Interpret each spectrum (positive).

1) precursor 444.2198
strong, 50-100%: 190.032 [C10H8NOS+] 208.042 [C10H10NO2S+] 426.209 [C25H32NO3S+]. weak, 0-15%: 120.044 [C7H6NO+] 165.091 178.032 [C9H8NOS+] 237.184 249.185 273.185 [C18H25O2+] 444.220 [precursor].
What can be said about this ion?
Ion C25H34NO4S+, likely [M+H]+ of C25H33NO4S; structure open. Estimated probability 0.97. RT 417 s.

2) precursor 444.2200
strong, 50-100%: 190.032 [C10H8NOS+] 426.209 [C25H32NO3S+]. medium, 15-50%: 120.044 [C7H6NO+] 208.043 [C10H10NO2S+]. weak, 0-15%: 165.091 178.032 [C9H8NOS+] 249.184 [C16H25O2+] 273.185 [C18H25O2+] 444.220 [precursor].
What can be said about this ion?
Ion C25H34NO4S+, likely [M+H]+ of C25H33NO4S; structure open. Estimated probability 0.97. RT 412 s.

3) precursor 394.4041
strong, 50-100%: 394.404 [precursor]. weak, 0-15%: 83.086 [C6H11+] 84.081 [C5H10N+] 85.101 [C6H13+] 95.085 [C7H11+] 97.101 [C7H13+] 103.850 109.101 [C8H13+] 200.201 [C12H26NO+] 226.217 [C14H28NO+] 268.773 280.300 [C19H38N+] 333.375.
What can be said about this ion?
Ion C26H52NO+, likely [M+H]+ of C26H51NO; structure open. Estimated probability 0.82. RT 424 s.

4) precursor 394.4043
strong, 50-100%: 394.404 [precursor]. medium, 15-50%: 200.200 [C12H26NO+]. weak, 0-15%: 81.070 [C6H9+] 83.085 [C6H11+] 97.101 [C7H13+] 99.065 111.116 [C8H15+] 165.950 191.917 226.216 [C14H28NO+] 266.284 [C18H36N+].
What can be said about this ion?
Ion C26H52NO+, likely [M+H]+ of C26H51NO; structure open. Estimated probability 0.82. RT 414 s.

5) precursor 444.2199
strong, 50-100%: 190.032 [C10H8NOS+] 426.209 [C25H32NO3S+]. medium, 15-50%: 208.042 [C10H10NO2S+]. weak, 0-15%: 120.044 [C7H6NO+] 178.032 [C9H8NOS+] 273.185 [C18H25O2+] 444.220 [precursor].
Which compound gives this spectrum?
Ion C25H34NO4S+, likely [M+H]+ of C25H33NO4S; structure open. Estimated probability 0.97. RT 422 s.

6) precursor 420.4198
strong, 50-100%: 420.419 [precursor]. weak, 0-15%: 79.054 [C6H7+] 81.070 [C6H9+] 82.065 [C5H8N+] 83.086 [C6H11+] 84.081 [C5H10N+] 93.070 [C7H9+] 95.085 [C7H11+] 96.080 [C6H10N+] 97.101 [C7H13+] 98.096 [C6H12N+] 109.101 [C8H13+] 110.096 [C7H12N+] 111.117 [C8H15+] 226.217 [C14H28NO+] 240.232 [C15H30NO+] 252.002 266.014 278.284 [C19H36N+] 292.299 [C20H38N+] 306.317 402.410 [C28H52N+].
Best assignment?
Best ion formula, uncertain: C28H54NO+. Estimated probability 0.81. RT 416 s.

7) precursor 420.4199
strong, 50-100%: 420.420 [precursor]. medium, 15-50%: 83.086 [C6H11+]. weak, 0-15%: 79.054 [C6H7+] 81.070 [C6H9+] 82.065 [C5H8N+] 84.081 [C5H10N+] 93.070 [C7H9+] 95.085 [C7H11+] 96.080 [C6H10N+] 97.101 [C7H13+] 107.086 [C8H11+] 109.101 [C8H13+] 111.117 [C8H15+] 226.217 [C14H28NO+] 240.232 [C15H30NO+] 252.003 253.007 265.012 266.013 278.284 [C19H36N+] 292.299 [C20H38N+] 402.410 [C28H52N+].
What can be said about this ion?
Best ion formula, uncertain: C28H54NO+. Estimated probability 0.81. RT 411 s.

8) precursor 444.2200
strong, 50-100%: 190.032 [C10H8NOS+]. medium, 15-50%: 208.042 [C10H10NO2S+] 426.209 [C25H32NO3S+]. weak, 0-15%: 120.044 [C7H6NO+] 178.032 [C9H8NOS+] 249.184 273.184 [C18H25O2+] 444.221 [precursor].
Best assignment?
Ion C25H34NO4S+, likely [M+H]+ of C25H33NO4S; structure open. Estimated probability 0.97. RT 407 s.

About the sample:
Organism or sample type: Pseudomonas
MS platform: Q Exactive
Study design: Bioactivity-guided fractionation of a crude Pseudomonas extract. The extract was separated by solid-phase extraction steps and numbered fractions, which were analysed by LC-MS/MS.
Dataset: Fractions Pseudomonas
